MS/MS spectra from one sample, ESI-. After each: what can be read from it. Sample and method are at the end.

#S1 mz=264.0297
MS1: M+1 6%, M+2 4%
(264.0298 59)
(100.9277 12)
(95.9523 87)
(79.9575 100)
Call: [M-H]- of C7H11N3O6S: Avibactam, NC(=O)C1CCC2CN1C(=O)N2OS(=O)(=O)O. Confidence 0.95. Elutes at 156 s. Energy setting: 77.
Possible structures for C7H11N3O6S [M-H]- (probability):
  Avibactam, NC(=O)C1CCC2CN1C(=O)N2OS(=O)(=O)O 95%
  not listed 5%

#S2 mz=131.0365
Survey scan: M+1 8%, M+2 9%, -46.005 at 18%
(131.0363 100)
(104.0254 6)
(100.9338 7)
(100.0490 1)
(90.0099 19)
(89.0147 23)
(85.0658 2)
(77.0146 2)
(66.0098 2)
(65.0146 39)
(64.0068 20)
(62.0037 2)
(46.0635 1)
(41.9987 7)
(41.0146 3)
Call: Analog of Purine (c1ncc2[nH]cnc2n1); mass difference +12.0000, +C. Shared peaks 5, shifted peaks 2. Ion C6H3N4-, neutral C6H4N4. The scaffold is a hypothesis. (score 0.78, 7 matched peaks). Elutes at 91 s. Energy setting: 77.
Peaks:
  131.0363 C6H3N4- (precursor)
  90.0099 C4N3- (loss of C2H3N)
  77.0146 C4HN2- (loss of C2H2N2)
  65.0146 C3HN2- (loss of C3H2N2)
  64.0068 C3N2-•
  62.0037 C4N- (loss of C2H3N3)

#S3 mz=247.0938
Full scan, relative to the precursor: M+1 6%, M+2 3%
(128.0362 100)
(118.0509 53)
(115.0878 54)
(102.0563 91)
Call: The ion is C9H15N2O6-. Confidence 1.00. Elutes at 736 s. Energy setting: 77.
Peaks:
  128.0362 C5H6NO3-
  118.0509 C4H8NO3-
  115.0878 C5H11N2O-
  102.0563 C4H8NO2-

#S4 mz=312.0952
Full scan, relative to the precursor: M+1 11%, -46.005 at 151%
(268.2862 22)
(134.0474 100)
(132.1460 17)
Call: The ion is C11H14N5O6-. Confidence 0.99. Elutes at 145 s. Energy setting: 77.
Peaks:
  134.0474 C5H4N5-

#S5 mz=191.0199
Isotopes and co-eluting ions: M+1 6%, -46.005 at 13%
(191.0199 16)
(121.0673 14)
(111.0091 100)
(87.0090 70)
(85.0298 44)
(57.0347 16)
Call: The ion is C6H7O7-. Confidence 1.00. Elutes at 691 s. Energy setting: 77.
Peaks:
  191.0199 C6H7O7- (precursor)
  111.0091 C5H3O3- (loss of CH4O4)
  87.0090 C3H3O3-
  85.0298 C4H5O2-
  57.0347 C3H5O-

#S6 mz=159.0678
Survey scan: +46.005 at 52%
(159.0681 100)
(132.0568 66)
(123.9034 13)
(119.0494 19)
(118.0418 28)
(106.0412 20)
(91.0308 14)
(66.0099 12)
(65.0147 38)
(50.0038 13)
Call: Likely formula C8H8N4 ([M-H]-, ion C8H7N4-). Confidence 0.96. Elutes at 84 s. Energy setting: 77.
Possible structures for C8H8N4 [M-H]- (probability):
  2-[2-(cyanomethyl)-5-methyl-1H-imidazol-4-yl]acetonitrile, Cc1[nH]c(CC#N)nc1CC#N 10%
  5-(2-cyanoethyl)-2-methyl-1H-imidazole-4-carbonitrile, Cc1nc(C#N)c(CCC#N)[nH]1 8%
  Cc1[nH]c(CCC#N)nc1C#N (in silico) 3%
  not listed 79%
Peaks:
  159.0681 C8H7N4- (precursor)
  132.0568 C7H6N3- (loss of HCN)
  119.0494 C6H5N3-•
  118.0418 C6H4N3- (loss of C2H3N)
  106.0412 C5H4N3- (loss of C3H3N)
  91.0308 C5H3N2- (loss of C3H4N2)
  65.0147 C3HN2- (loss of C5H6N2)
  50.0038 C3N-

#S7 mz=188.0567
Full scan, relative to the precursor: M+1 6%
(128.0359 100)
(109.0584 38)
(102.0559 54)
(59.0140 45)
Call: The ion is C7H10NO5-. Confidence 1.00. Elutes at 705 s. Energy setting: 77.
Peaks:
  128.0359 C5H6NO3- (loss of C2H4O2)
  102.0559 C4H8NO2- (loss of C3H2O3)
  59.0140 C2H3O2-

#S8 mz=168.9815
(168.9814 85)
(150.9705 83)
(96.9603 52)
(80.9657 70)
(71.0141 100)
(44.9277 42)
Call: The ion is C3H5O6S-. Confidence 1.00. Elutes at 766 s. Energy setting: 77.
Peaks:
  168.9814 C3H5O6S- (precursor)
  150.9705 C3H3O5S- (loss of H2O)
  96.9603 HO4S- (loss of C3H4O2)
  80.9657 HO3S- (loss of C3H4O3)
  71.0141 C3H3O2- (loss of H2O4S)

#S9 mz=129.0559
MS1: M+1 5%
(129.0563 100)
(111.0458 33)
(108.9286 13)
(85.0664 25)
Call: The ion is C6H9O3-. Confidence 0.99. Elutes at 199 s. Energy setting: 77.
Peaks:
  129.0563 C6H9O3- (precursor)
  111.0458 C6H7O2- (loss of H2O)
  85.0664 C5H9O- (loss of CO2)

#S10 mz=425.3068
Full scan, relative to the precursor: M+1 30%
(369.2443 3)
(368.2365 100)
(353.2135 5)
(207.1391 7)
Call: Likely formula C28H42O3 ([M-H]-, ion C28H41O3-). Confidence 0.81. Elutes at 41 s. Energy setting: 77.
Possible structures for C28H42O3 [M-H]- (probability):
  CC(C)(C)c1cc(O)cc(C(C)(C)C)c1Oc1c(C(C)(C)C)cc(O)cc1C(C)(C)C 11%
  CC(C)(C)c1cc(Oc2cc(C(C)(C)C)c(O)c(C(C)(C)C)c2)cc(C(C)(C)C)c1O 8%
  CC(C)(C)c1cc(Oc2cc(C(C)(C)C)c(O)cc2C(C)(C)C)c(C(C)(C)C)cc1O 4%
  3,5-dibutyl-4-(2,6-dibutyl-4-hydroxyphenoxy)phenol, CCCCc1cc(O)cc(CCCC)c1Oc1c(CCCC)cc(O)cc1CCCC 4%
  not listed 73%
Peaks:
  368.2365 C24H32O3-•
  353.2135 C23H29O3- (loss of C5H12)
  207.1391 C13H19O2-

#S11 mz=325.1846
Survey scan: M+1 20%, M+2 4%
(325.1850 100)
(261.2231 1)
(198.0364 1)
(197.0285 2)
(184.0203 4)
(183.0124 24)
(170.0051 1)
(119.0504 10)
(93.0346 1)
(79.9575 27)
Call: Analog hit: C11-LAS | CCCCCCC(CCCC)c1ccc(S(=O)(=O)O)cc1 | [M-H]- | delta +14.0157 | +CH2. 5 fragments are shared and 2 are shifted. Formula C18H30O3S, [M-H]-. Likely change: one more CH2 (methylated form or homolog). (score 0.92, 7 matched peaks). Elutes at 83 s. Energy setting: 77.
Peaks:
  325.1850 C18H29O3S- (precursor)
  197.0285 C9H9O3S-
  184.0203 C8H8O3S-•
  183.0124 C8H7O3S-
  119.0504 C8H7O-
  93.0346 C6H5O-

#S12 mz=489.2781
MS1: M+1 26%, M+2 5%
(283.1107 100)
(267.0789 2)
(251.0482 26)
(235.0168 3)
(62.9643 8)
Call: Likely formula C28H43O5P ([M-H]-, ion C28H42O5P-). Confidence 0.85. Elutes at 40 s. Energy setting: 77.
Peaks:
  283.1107 C14H20O4P-
  251.0482 C12H12O4P-

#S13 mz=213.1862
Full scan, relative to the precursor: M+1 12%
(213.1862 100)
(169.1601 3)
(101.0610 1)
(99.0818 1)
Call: Likely formula C13H26O2 ([M-H]-, ion C13H25O2-). Class: Fatty Acyls. Confidence 0.98. Elutes at 51 s. Energy setting: 77.
Peaks:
  213.1862 C13H25O2- (precursor)
  169.1601 C11H21O- (loss of C2H4O)
  101.0610 C5H9O2-
  99.0818 C6H11O-

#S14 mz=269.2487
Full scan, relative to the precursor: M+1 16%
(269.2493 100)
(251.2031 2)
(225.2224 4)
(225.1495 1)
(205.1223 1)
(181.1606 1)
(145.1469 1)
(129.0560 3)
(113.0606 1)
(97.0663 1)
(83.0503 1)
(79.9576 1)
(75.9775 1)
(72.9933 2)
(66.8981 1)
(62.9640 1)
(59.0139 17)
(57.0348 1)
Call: The ion is C17H33O2-. Possibly formed in the source. Confidence 1.00. Elutes at 51 s. Energy setting: 77.
Peaks:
  269.2493 C17H33O2- (precursor)
  225.2224 C15H29O- (loss of C2H4O)
  181.1606 C12H21O- (loss of C5H12O)
  113.0606 C6H9O2-
  97.0663 C6H9O-
  83.0503 C5H7O-
  59.0139 C2H3O2-
  57.0348 C3H5O-

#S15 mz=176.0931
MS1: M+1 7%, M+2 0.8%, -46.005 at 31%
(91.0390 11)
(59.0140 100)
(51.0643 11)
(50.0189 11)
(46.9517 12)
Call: The ion is C7H14NO4-. Confidence 0.98. Elutes at 354 s. Energy setting: 77.
Peaks:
  59.0140 C2H3O2-

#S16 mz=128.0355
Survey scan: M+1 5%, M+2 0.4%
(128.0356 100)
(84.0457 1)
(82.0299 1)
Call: The ion is C5H6NO3-. Confidence 1.00. Elutes at 454 s. Energy setting: 77.
Peaks:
  128.0356 C5H6NO3- (precursor)
  84.0457 C4H6NO- (loss of CO2)
  82.0299 C4H4NO- (loss of CH2O2)

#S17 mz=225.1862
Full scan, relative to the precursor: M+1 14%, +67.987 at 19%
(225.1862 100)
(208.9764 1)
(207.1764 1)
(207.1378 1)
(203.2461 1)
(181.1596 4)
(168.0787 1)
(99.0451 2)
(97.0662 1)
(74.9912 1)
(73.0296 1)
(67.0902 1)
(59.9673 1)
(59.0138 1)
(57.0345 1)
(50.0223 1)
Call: The ion is C14H25O2-. Possibly formed in the source. Confidence 1.00. Elutes at 49 s. Energy setting: 77.
Peaks:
  225.1862 C14H25O2- (precursor)
  207.1764 C14H23O- (loss of H2O)
  181.1596 C12H21O- (loss of C2H4O)
  99.0451 C5H7O2-
  97.0662 C6H9O-
  73.0296 C3H5O2-
  59.0138 C2H3O2-
  57.0345 C3H5O-

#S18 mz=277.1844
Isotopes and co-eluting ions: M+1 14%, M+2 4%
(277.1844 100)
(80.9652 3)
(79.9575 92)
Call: Likely formula C14H30O3S ([M-H]-, ion C14H29O3S-). Confidence 0.98. Elutes at 47 s. Energy setting: 77.
Possible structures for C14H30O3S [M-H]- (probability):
  tetradecane-1-sulfonic acid, CCCCCCCCCCCCCCS(=O)(=O)O 46%
  tetradecane-6-sulfonic acid, CCCCCCCCC(CCCCC)S(=O)(=O)O 3%
  tetradecane-5-sulfonic acid, CCCCCCCCCC(CCCC)S(=O)(=O)O 3%
  not listed 48%

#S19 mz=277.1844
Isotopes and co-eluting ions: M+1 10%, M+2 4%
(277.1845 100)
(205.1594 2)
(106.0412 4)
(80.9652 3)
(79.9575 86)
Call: Likely formula C14H30O3S ([M-H]-, ion C14H29O3S-). Confidence 0.98. Elutes at 86 s. Energy setting: 77.
Possible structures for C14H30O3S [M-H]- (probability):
  tetradecane-1-sulfonic acid, CCCCCCCCCCCCCCS(=O)(=O)O 46%
  tetradecane-6-sulfonic acid, CCCCCCCCC(CCCCC)S(=O)(=O)O 3%
  tetradecane-5-sulfonic acid, CCCCCCCCCC(CCCC)S(=O)(=O)O 3%
  not listed 48%

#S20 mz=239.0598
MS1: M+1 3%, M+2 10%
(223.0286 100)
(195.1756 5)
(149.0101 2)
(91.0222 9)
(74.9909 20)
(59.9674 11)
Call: Best formula C8H16O6S as [M-H]-; not identified further. Elutes at 45 s. Energy setting: 77.
Peaks:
  223.0286 C7H11O6S- (loss of CH4)
  91.0222 C3H7OS-
  74.9909 C2H3OS-

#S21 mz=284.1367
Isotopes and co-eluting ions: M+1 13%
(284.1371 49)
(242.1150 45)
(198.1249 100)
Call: Likely formula C11H19N5O4 ([M-H]-, ion C11H18N5O4-). Confidence 1.00. Elutes at 601 s. Energy setting: 77.
Possible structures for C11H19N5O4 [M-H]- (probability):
  NC(N)=NCCCC(NC(=O)C1CCC(=O)N1)C(=O)O 49%
  cyclo(L-arginyl-glutamyl), N=C(N)NCCCC1NC(=O)C(CCC(=O)O)NC1=O 16%
  not listed 35%
Peaks:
  284.1371 C11H18N5O4- (precursor)
  242.1150 C10H16N3O4- (loss of CH2N2)
  198.1249 C9H16N3O2- (loss of C2H2N2O2)

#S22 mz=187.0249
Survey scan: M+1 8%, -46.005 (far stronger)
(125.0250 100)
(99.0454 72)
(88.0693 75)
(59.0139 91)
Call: The ion is C7H7O6-. Confidence 1.00. Elutes at 678 s. Energy setting: 77.
Peaks:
  125.0250 C6H5O3- (loss of CH2O3)
  99.0454 C5H7O2- (loss of C2O4)
  59.0139 C2H3O2-

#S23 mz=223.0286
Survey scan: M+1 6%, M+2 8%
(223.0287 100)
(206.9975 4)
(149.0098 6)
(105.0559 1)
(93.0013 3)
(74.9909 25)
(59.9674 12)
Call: Level 4: C7H11O6S-. Co-elutes with S20, which gives this ion as a fragment: possibly formed in the source. Elutes at 41 s. Energy setting: 77.
Peaks:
  223.0287 C7H11O6S- (precursor)
  206.9975 C6H7O6S- (loss of CH4)
  149.0098 C4H5O6- (loss of C3H6S)
  93.0013 C2H5O2S-
  74.9909 C2H3OS-

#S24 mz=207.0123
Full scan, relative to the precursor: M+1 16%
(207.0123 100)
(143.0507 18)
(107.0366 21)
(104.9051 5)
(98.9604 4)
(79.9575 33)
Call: Likely formula C10H8O3S ([M-H]-, ion C10H7O3S-). Confidence 0.96. Elutes at 99 s. Energy setting: 77.
Possible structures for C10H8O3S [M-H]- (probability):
  1-naphthalenesulfonate, O=S(=O)(O)c1cccc2ccccc12 22%
  2-Naphthalenesulfonic acid, O=S(=O)(O)c1ccc2ccccc2c1 14%
  not listed 64%
Peaks:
  207.0123 C10H7O3S- (precursor)
  143.0507 C10H7O- (loss of O2S)

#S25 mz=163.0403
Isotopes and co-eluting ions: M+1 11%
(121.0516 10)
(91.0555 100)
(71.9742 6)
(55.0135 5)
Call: Likely formula C9H8O3 ([M-H]-, ion C9H7O3-). Confidence 0.95. Elutes at 100 s. Energy setting: 77.
Possible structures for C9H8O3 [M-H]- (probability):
  Phenylpyruvic acid, O=C(O)C(=O)Cc1ccccc1 36%
  4-oxatricyclo[5.2.1.02,6]dec-1-ene-3,5-dione, O=C1OC(=O)C2C1=C1CCC2C1 6%
  not listed 58%
Peaks:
  91.0555 C7H7- (loss of C2O3)

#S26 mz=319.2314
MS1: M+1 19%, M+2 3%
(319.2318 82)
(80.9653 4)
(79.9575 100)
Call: Likely formula C17H36O3S ([M-H]-, ion C17H35O3S-). Confidence 0.97. Elutes at 45 s. Energy setting: 77.
Possible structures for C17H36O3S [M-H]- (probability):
  heptadecane-1-sulfonic acid, CCCCCCCCCCCCCCCCCS(=O)(=O)O 10%
  not listed 90%
Peaks:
  319.2318 C17H35O3S- (precursor)
  80.9653 HO3S-

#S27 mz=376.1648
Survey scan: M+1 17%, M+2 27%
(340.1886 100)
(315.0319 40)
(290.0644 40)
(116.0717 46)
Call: Likely formula C16H27N3O5 ([M+Cl]-, ion C16H27ClN3O5-). This ion alone may not settle the call. Confidence 0.91. Elutes at 60 s. Energy setting: 77.
Peaks:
  340.1886 C16H26N3O5- (loss of HCl)
  116.0717 C5H10NO2-

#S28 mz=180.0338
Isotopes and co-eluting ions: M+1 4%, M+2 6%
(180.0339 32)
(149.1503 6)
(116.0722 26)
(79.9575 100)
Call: Likely formula C5H11NO4S ([M-H]-, ion C5H10NO4S-). Confidence 0.90. Elutes at 104 s. Energy setting: 77.
Possible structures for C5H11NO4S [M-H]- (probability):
  2-(propanoylamino)ethanesulfonic acid, CCC(=O)NCCS(=O)(=O)O 26%
  Acamprosate, CC(=O)NCCCS(=O)(=O)O 10%
  diethylamino(oxo)methanesulfonic acid, CCN(CC)C(=O)S(=O)(=O)O 3%
  not listed 61%
Peaks:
  180.0339 C5H10NO4S- (precursor)
  116.0722 C5H10NO2- (loss of O2S)

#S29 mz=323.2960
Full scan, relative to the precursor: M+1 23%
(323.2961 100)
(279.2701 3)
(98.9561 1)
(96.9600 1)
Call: Likely formula C21H40O2 ([M-H]-, ion C21H39O2-). Confidence 0.99. Elutes at 42 s. Energy setting: 77.
Peaks:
  323.2961 C21H39O2- (precursor)
  279.2701 C19H35O- (loss of C2H4O)

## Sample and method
Acquired on: Thermo Orbitrap Exploris 240
Run type: pooled QC
This injection: material: Bacterial cells
Study: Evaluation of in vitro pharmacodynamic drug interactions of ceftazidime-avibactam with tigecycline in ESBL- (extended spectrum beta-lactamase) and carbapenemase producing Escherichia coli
